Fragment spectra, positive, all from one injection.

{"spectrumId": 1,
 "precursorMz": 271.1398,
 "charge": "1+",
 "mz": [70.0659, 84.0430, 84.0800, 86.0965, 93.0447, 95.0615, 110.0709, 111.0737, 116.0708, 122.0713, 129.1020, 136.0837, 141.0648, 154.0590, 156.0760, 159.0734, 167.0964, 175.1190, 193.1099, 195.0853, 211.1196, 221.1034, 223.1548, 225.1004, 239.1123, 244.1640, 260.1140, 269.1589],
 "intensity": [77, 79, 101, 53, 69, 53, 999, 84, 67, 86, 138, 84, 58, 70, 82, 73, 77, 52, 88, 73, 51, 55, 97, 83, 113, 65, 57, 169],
 "label": ["C4H8N+", "", "C5H10N+", "C5H12N+", "C5H5N2+", "", "C5H8N3+", "", "C5H10NO2+", "C6H8N3+", "C6H13N2O+", "", "C6H9N2O2+", "", "C6H10N3O2+", "", "", "C6H15N4O2+ (loss of C5H4O2)", "", "", "C9H15N4O2+ (loss of C2H4O2)", "C10H13N4O2+ (loss of CH6O2)", "", "", "", "", "", ""]}
Assignment: Likely formula C11H18N4O4 ([M+H]+, ion C11H19N4O4+). Class: Carboxylic acids and derivatives. Confidence 0.91. RT = 166 s

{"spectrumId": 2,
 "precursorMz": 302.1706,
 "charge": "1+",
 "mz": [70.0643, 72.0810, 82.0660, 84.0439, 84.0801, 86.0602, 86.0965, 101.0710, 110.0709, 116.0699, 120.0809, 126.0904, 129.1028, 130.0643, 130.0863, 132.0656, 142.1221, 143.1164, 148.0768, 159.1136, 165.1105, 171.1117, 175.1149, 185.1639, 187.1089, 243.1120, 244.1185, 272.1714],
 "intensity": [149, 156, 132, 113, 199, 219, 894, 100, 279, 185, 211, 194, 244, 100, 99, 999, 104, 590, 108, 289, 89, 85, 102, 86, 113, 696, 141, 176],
 "label": ["C4H8N+", "C4H10N+", "C5H8N+", "C4H6NO+", "C5H10N+", "C4H8NO+", "C5H12N+", "C4H9N2O+", "C5H8N3+", "C5H10NO2+", "C8H10N+", "C7H12NO+", "C6H13N2O+", "C9H8N+", "C6H12NO2+", "C5H10NO3+", "C8H16NO+", "", "", "C7H15N2O2+", "", "C8H15N2O2+", "", "C10H21N2O+", "", "", "C11H18NO5+ (loss of C2H6N2)", ""]}
Assignment: Likely formula C13H23N3O5 ([M+H]+, ion C13H24N3O5+). Class: Carboxylic acids and derivatives. Confidence 0.94. RT = 175 s.
Possible structures for C13H23N3O5 [M+H]+ (probability): CC(C)CC(NC(=O)CN)C(=O)N1CC(O)CC1C(=O)O 0.09; CCC(C)C(NC(=O)CN)C(=O)N1CC(O)CC1C(=O)O (in silico) 0.04; something else 0.87

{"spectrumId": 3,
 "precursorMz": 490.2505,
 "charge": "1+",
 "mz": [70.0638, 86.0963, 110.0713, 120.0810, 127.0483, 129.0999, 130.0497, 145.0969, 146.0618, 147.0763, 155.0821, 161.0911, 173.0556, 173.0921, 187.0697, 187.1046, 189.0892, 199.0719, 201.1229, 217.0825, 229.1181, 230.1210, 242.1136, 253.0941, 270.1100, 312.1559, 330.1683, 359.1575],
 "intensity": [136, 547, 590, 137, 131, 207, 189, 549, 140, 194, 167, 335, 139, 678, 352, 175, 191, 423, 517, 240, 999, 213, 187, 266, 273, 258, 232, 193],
 "label": ["", "C5H12N+", "C5H8N3+", "C8H10N+", "", "", "C5H8NO3+", "C6H13N2O2+", "", "C5H11N2O3+", "C7H11N2O2+", "C6H13N2O3+", "C6H9N2O4+", "C7H13N2O3+", "C5H9N5O3+•", "", "C10H11N3O+•", "C8H11N2O4+", "C9H17N2O3+", "C8H13N2O5+", "C10H17N2O4+", "", "C10H16N3O4+", "C12H15NO5+•", "C13H18O6+•", "C14H22N3O5+", "", ""]}
Assignment: Likely formula C20H35N5O9 ([M+H]+, ion C20H36N5O9+). Confidence 0.95. RT = 178 s

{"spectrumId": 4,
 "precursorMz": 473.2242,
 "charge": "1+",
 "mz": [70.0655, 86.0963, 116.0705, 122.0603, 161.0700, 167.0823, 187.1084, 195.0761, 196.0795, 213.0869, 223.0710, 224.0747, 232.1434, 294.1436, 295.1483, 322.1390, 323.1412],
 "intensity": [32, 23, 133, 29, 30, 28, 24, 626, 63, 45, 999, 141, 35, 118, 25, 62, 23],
 "label": ["", "", "C5H10NO2+", "", "", "", "", "C9H11N2O3+", "", "C9H13N2O4+", "C10H11N2O4+", "", "", "C14H20N3O4+", "", "C15H20N3O5+", ""]}
Assignment: Composition C20H33N4O9+; not identified further. Another ion of the same compound would help confirm this. Confidence 0.92. RT = 182 s

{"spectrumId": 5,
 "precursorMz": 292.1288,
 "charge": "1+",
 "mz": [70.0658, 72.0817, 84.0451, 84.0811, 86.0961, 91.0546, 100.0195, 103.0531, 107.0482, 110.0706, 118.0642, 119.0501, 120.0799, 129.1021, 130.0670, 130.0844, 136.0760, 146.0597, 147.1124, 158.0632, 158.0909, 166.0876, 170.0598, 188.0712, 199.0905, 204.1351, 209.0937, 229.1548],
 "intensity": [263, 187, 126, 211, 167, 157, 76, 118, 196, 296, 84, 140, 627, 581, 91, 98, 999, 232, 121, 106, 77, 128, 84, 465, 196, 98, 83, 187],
 "label": ["C4H8N+", "C4H10N+", "C4H6NO+", "C5H10N+", "C5H12N+", "C7H7+", "", "", "C7H7O+", "C5H8N3+", "C8H8N+", "", "C8H10N+", "C6H13N2O+", "", "", "C8H10NO+", "C9H8NO+", "", "", "", "", "C11H8NO+", "C11H10NO2+", "", "", "", ""]}
Assignment: Composition C14H18N3O4+; not identified further. Class: Carboxylic acids and derivatives. Confidence 0.93. RT = 187 s

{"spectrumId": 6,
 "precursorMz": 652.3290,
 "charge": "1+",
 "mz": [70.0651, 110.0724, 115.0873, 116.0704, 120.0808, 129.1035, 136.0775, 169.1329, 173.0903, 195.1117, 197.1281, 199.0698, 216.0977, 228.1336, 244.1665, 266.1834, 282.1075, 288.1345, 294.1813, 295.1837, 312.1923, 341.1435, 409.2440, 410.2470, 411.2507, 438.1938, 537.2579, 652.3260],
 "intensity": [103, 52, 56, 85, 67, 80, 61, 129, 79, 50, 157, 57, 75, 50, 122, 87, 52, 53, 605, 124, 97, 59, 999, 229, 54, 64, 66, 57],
 "label": ["C4H8N+", "", "C5H11N2O+", "C5H10NO2+", "C8H10N+", "", "", "C9H17N2O+", "", "C10H15N2O2+", "C10H17N2O2+", "", "C8H14N3O4+", "C10H18N3O3+", "", "", "C12H16N3O5+", "C15H18N3O3+", "C15H24N3O3+", "", "", "C13H25O10+", "", "", "", "C14H28N7O9+", "", "C29H46N7O10+ precursor"]}
Assignment: Likely formula C29H45N7O10 ([M+H]+, ion C29H46N7O10+). Class: Polypeptides. Confidence 0.95. RT = 201 s

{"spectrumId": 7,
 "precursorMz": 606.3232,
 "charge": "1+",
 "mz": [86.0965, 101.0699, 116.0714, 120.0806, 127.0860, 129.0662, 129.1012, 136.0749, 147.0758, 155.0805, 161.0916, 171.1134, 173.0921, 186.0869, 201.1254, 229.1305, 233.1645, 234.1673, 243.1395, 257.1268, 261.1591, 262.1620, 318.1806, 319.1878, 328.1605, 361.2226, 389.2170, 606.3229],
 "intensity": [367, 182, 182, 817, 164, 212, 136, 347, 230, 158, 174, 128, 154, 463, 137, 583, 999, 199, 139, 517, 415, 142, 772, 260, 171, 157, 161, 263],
 "label": ["C5H12N+", "", "C5H10NO2+", "C8H10N+", "C6H11N2O+", "C5H9N2O2+", "", "C8H10NO+", "C5H11N2O3+", "C7H11N2O2+", "C6H13N2O3+", "C8H15N2O2+", "C7H13N2O3+", "C7H12N3O3+", "C12H15N3+•", "", "C14H21N2O+", "", "", "C13H15N5O+•", "C15H21N2O2+", "", "C17H24N3O3+", "C15H23N6O2+", "C13H22N5O5+", "", "", "C28H44N7O8+ precursor"]}
Assignment: Likely formula C28H43N7O8 ([M+H]+, ion C28H44N7O8+). Class: Polypeptides. Confidence 0.94. RT = 206 s

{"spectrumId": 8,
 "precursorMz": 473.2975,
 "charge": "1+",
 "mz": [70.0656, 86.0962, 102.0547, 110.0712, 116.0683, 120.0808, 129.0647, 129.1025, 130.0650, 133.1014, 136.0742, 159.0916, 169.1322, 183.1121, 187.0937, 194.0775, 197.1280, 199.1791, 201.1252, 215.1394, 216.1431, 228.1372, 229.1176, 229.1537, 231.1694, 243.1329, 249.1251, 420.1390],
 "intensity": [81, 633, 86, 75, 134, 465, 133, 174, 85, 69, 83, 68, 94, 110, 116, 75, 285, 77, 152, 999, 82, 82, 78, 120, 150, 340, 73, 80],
 "label": ["C4H8N+", "C5H12N+", "C4H8NO2+", "C5H8N3+", "", "C8H10N+", "C5H9N2O2+", "C6H13N2O+", "C9H8N+", "C10H13+", "", "C10H11N2+", "", "C9H15N2O2+", "", "C5H12N3O5+", "C10H17N2O2+", "", "C12H15N3+•", "C10H19N2O3+", "", "C15H18NO+", "C10H17N2O4+", "C11H21N2O3+", "C11H23N2O3+", "C11H19N2O4+", "", ""]}
Assignment: Likely formula C22H40N4O7 ([M+H]+, ion C22H41N4O7+). Confidence 0.93. RT = 233 s

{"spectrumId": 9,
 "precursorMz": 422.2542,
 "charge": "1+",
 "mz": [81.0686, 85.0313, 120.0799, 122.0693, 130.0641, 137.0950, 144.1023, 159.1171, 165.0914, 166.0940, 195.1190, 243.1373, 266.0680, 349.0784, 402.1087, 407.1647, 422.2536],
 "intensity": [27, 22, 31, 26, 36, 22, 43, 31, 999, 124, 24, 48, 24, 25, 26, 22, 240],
 "label": ["", "", "", "", "", "", "C7H14NO2+", "", "C10H13O2+", "", "", "C16H19O2+", "", "", "", "", "C23H36NO6+ precursor"]}
Assignment: Composition C23H36NO6+; not identified further. Confidence 0.96. RT = 266 s

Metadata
Sample origin: Acinonyx jubatus
MS platform: maXis
Study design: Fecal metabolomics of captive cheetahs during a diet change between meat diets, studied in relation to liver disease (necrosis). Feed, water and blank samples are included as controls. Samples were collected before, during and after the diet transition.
Run details: treatment: diet change to new meat diet; time: DAY 1; material: feces; method: C18 positive ESI maXis; health: healthy
Project: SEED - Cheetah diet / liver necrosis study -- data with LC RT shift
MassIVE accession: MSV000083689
